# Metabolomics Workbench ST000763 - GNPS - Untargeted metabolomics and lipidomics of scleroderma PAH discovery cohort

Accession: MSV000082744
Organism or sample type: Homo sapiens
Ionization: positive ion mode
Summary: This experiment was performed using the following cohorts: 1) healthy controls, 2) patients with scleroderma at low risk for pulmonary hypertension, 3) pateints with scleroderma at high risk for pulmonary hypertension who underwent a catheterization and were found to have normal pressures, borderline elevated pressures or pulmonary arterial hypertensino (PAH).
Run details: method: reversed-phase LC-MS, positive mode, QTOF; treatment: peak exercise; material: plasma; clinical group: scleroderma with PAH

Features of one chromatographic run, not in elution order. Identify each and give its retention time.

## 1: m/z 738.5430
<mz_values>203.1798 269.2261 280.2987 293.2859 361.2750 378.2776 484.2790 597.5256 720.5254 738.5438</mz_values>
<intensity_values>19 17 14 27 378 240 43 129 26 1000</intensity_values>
<annotation>"C15H23+" "C20H29+" "" "" "C23H37O3+" "" "" "C40H69O3+" "" "C42H77NO7P+ precursor"</annotation>
Identity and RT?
Likely formula C42H76NO7P ([M+H]+, ion C42H77NO7P+). It comes off at 6.9 min.

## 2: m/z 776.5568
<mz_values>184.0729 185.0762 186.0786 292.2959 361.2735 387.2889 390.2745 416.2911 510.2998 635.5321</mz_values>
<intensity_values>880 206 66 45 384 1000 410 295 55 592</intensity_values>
<annotation>"C5H15NO4P+" "" "" "" "C23H37O3+" "C25H39O3+" "C24H38O4+•" "C22H43NO4P+" "C27H45NO6P+" ""</annotation>
Annotation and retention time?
Ion formula C45H79NO7P+; adduct and structure open. Class: Glycerophospholipids. It comes off at 6.8 min.

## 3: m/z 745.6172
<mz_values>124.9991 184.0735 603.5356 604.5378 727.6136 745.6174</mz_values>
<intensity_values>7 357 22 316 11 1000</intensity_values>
<annotation>"" "C5H15NO4P+" "" "" "" "C42H86N2O6P+ precursor"</annotation>
Annotation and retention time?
Level 3: SM 37:1;O2 | C42H85N2O6P | [M+H]+. Only the total of carbons and double bonds is known. It comes off at 6.9 min.

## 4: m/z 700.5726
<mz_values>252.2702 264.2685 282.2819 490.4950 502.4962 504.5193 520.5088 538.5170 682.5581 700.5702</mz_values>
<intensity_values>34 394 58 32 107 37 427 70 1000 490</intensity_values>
<annotation>"" "C18H34N+" "" "" "C34H64NO+" "" "C34H66NO2+" "C34H68NO3+" "C40H76NO7+ (loss of H2O)" "C40H78NO8+ precursor"</annotation>
Which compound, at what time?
HexCer 18:1;O2/16:0, C40H77NO8, [M+H]+; hexosylceramide by its class-specific fragments. Double-bond positions are not determined. It comes off at 6.2 min.

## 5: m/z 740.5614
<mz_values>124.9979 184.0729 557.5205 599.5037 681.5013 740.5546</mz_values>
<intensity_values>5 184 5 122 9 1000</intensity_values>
<annotation>"" "C5H15NO4P+" "" "C39H67O4+" "" "C42H79NO7P+ precursor"</annotation>
Identity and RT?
[M+H]+ of PC O-34:4, C42H78NO7P (rule-based lipid annotation). Sum composition; the individual chains are not resolved. It comes off at 6.2 min.

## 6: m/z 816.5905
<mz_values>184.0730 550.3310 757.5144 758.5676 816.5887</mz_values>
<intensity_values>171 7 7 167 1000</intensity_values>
<annotation>"C5H15NO4P+" "C30H49NO6P+" "C45H74O7P+ (loss of C3H9N)" "" "C48H83NO7P+ precursor"</annotation>
What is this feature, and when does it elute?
Likely formula C48H82NO7P ([M+H]+, ion C48H83NO7P+). Class: Glycerophospholipids. It comes off at 6.6 min.

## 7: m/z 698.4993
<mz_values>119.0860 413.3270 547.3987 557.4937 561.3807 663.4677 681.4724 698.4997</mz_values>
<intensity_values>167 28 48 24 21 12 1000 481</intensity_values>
<annotation>"C9H11+" "" "C33H55O6+" "" "" "" "C42H65O7+ (loss of NH3)" "C42H68NO7+ precursor"</annotation>
What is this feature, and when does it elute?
Ion formula probably C42H68NO7+. It comes off at 6.1 min.

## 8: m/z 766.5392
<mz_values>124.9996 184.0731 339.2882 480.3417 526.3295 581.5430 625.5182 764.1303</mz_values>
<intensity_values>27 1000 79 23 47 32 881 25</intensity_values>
<annotation>"" "C5H15NO4P+" "C21H39O3+" "" "C28H49NO6P+" "" "C41H69O4+" ""</annotation>
Which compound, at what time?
Ion formula C43H77NO8P+; adduct and structure open. It comes off at 6.5 min.

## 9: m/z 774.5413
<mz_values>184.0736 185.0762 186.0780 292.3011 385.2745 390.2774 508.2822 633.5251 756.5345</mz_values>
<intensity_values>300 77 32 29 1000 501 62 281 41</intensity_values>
<annotation>"C5H15NO4P+" "" "" "" "C25H37O3+" "" "C27H43NO6P+" "C43H69O3+" "C45H75NO6P+ (loss of H2O)"</annotation>
What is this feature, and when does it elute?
Ion formula C45H77NO7P+; adduct and structure open. It comes off at 6.7 min.

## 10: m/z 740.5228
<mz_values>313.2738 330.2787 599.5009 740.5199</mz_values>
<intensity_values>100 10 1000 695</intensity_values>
<annotation>"C19H37O3+" "" "C39H67O4+" "C41H75NO8P+ precursor"</annotation>
Identity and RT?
Ion formula C41H75NO8P+; adduct and structure open. It comes off at 6.4 min.

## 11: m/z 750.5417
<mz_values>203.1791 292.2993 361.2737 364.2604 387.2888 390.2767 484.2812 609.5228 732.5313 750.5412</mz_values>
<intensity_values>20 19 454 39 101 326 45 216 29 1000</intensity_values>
<annotation>"C15H23+" "C20H38N+" "C23H37O3+" "C18H39NO4P+" "C25H39O3+" "C20H41NO4P+" "C25H43NO6P+" "" "C43H75NO6P+ (loss of H2O)" "C43H77NO7P+ precursor"</annotation>
What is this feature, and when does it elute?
Likely formula C43H76NO7P ([M+H]+, ion C43H77NO7P+). It comes off at 6.7 min.

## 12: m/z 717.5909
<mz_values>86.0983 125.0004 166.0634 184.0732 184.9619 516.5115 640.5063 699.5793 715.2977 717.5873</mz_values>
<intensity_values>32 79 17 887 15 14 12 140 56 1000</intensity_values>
<annotation>"" "C2H6O4P+" "" "C5H15NO4P+" "" "" "" "C40H80N2O5P+ (loss of H2O)" "" "C40H82N2O6P+ precursor"</annotation>
Which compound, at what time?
Level 3: SM 35:1;O2 | C40H81N2O6P | [M+H]+. It comes off at 6.2 min.

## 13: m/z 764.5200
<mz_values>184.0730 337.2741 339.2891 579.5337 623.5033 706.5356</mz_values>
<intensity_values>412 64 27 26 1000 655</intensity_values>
<annotation>"C5H15NO4P+" "C21H37O3+" "" "" "C41H67O4+" ""</annotation>
Annotation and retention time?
Ion formula C43H75NO8P+; adduct and structure open. Class: Glycerophospholipids. It comes off at 6.0 min.

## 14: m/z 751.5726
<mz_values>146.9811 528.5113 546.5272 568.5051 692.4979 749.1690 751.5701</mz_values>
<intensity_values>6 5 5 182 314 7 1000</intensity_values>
<annotation>"" "" "" "C36H67NNaO2+" "C38H72NNaO6P+ (loss of C3H9N)" "" "C41H81N2NaO6P+ precursor"</annotation>
What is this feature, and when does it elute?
[M+Na]+ of SM 36:2;O2, C41H81N2O6P. It comes off at 6.0 min.

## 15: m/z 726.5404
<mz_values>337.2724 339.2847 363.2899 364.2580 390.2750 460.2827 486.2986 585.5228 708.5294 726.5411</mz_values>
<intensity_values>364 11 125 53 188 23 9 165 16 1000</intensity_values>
<annotation>"C21H37O3+" "" "C23H39O3+" "" "C20H41NO4P+" "C23H43NO6P+" "" "C39H69O3+" "C41H75NO6P+ (loss of H2O)" "C41H77NO7P+ precursor"</annotation>
What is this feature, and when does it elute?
[M+H]+ of PE O-36:4, C41H76NO7P. It comes off at 6.8 min.
